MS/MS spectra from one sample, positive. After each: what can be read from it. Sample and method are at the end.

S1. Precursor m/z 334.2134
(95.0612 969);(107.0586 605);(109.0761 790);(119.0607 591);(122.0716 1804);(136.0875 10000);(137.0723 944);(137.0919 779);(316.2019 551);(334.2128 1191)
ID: Ion formula probably C18H28N3O3+. This ion alone may not settle the call. (p = 0.55). It comes off at 207 s.
Peak formulas, by exact mass: 334.2128: precursor; 316.2019: C18H26N3O2+ (H2O lost); 137.0723: C7H9N2O+; 136.0875: C7H10N3+; 122.0716: C6H8N3+; 119.0607: C7H7N2+; 109.0761: C6H9N2+; 95.0612: C5H7N2+

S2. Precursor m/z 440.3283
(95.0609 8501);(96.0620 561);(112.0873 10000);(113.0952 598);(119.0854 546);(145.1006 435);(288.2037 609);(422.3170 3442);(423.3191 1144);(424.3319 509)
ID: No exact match. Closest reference: FA 20:4 amide of histamine ([M+H]+ 398.3166), shifted by +42.0106 (+C2H2O). Likely C27H41N3O2, observed as [M+H]+. The formula is firmer than the structure. It comes off at 347 s.
Peak formulas, by exact mass: 422.3170: C27H40N3O+ (H2O lost); 119.0854: C9H11+; 112.0873: C5H10N3+; 95.0609: C5H7N2+

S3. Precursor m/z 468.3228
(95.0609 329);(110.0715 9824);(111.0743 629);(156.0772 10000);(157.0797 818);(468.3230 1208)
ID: Ion formula probably C28H42N3O3+. This ion alone may not settle the call. (p = 0.53). It comes off at 391 s.
Peak formulas, by exact mass: 468.3230: precursor; 156.0772: C6H10N3O2+; 110.0715: C5H8N3+

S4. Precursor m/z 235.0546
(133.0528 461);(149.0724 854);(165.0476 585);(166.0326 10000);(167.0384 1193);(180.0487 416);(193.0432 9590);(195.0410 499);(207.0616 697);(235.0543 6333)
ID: The ion is C11H11N2O2S+. (p = 0.96). It comes off at 186 s.
Peak formulas, by exact mass: 235.0543: precursor; 193.0432: C9H9N2OS+ (C2H2O lost); 180.0487: C9H10NOS+ (C2HNO lost); 166.0326: C8H8NOS+ (C3H3NO lost); 149.0724: C8H9N2O+ (C3H2OS lost)

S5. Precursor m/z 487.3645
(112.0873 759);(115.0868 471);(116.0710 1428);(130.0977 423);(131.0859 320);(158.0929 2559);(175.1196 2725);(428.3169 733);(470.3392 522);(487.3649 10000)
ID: C28H47N4O3+; most likely C28H46N4O3 as [M+H]+. No structure assigned. Likely class: Carboxylic acids and derivatives. (p = 0.97). It comes off at 393 s.
Peak formulas, by exact mass: 487.3649: precursor; 470.3392: C28H44N3O3+ (NH3 lost); 428.3169: C27H42NO3+ (CH5N3 lost); 175.1196: C6H15N4O2+; 158.0929: C6H12N3O2+; 131.0859: C10H11+; 130.0977: C5H12N3O+; 116.0710: C5H10NO2+; 115.0868: C5H11N2O+; 112.0873: C5H10N3+

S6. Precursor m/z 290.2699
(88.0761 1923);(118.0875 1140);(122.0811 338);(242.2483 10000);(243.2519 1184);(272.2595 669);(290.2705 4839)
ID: C16H36NO3+; most likely C16H35NO3 as [M+H]+. No structure assigned. Likely class: Organonitrogen compounds. (p = 0.81). It comes off at 339 s.
Possible structures for C16H35NO3 [M+H]+ (probability): N,N-bis(2-hydroxyethyl)dodecan-1-amine oxide, CCCCCCCCCCCC[N+]([O-])(CCO)CCO (0.46); something else (0.54)
Peak formulas, by exact mass: 290.2705: precursor; 272.2595: C16H34NO2+ (H2O lost); 242.2483: C15H32NO+ (CH4O2 lost); 118.0875: C5H12NO2+; 88.0761: C4H10NO+

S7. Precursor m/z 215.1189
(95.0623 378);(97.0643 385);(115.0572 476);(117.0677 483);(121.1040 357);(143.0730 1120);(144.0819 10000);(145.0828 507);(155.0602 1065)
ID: C13H15N2O+; most likely C13H14N2O as [M+H]+. No structure assigned. Likely class: Indoles and derivatives. (p = 0.98). It comes off at 266 s.
Possible structures for C13H14N2O [M+H]+ (probability): C3 1 N-Acyl Tryptamine, C=CC(=O)NCCc1c[nH]c2ccccc12 (0.13); something else (0.87)
Peak formulas, by exact mass: 155.0602: C10H7N2+ (C3H8O lost); 144.0819: C10H10N+ (C3H5NO lost); 143.0730: C10H9N+•

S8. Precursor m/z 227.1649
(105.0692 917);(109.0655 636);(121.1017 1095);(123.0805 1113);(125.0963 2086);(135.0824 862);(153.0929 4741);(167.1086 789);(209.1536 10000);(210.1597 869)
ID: C13H23O3+; most likely C13H22O3 as [M+H]+. No structure assigned. (p = 0.96). It comes off at 306 s.
Peak formulas, by exact mass: 209.1536: C13H21O2+ (H2O lost); 125.0963: C8H13O+; 123.0805: C8H11O+; 121.1017: C9H13+; 109.0655: C7H9O+

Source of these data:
Acquired on: maXis
Preparation in this study: Fatty acids chemically coupled to amines; crude mixtures analysed by LC-MS/MS on a Bruker maXis Q-ToF in positive mode, Kinetex polar C18 column, water/acetonitrile with 0.1% formic acid gradient.
Study design: Crude synthetic mixtures of N-acyl amides, made with fatty acids of different chain lengths and unsaturation, were analysed by LC-MS/MS. The spectra serve as reference standards for reverse metabolomics searches of public datasets. There is no biological comparison.
Sample metadata: run type: standard; method: LC-MS/MS positive mode, maXis Q-ToF; material: synthetic N-acyl amide mixture from C22:5 fatty acid
Study: Synthetic mixtures of acyl amides
Accession: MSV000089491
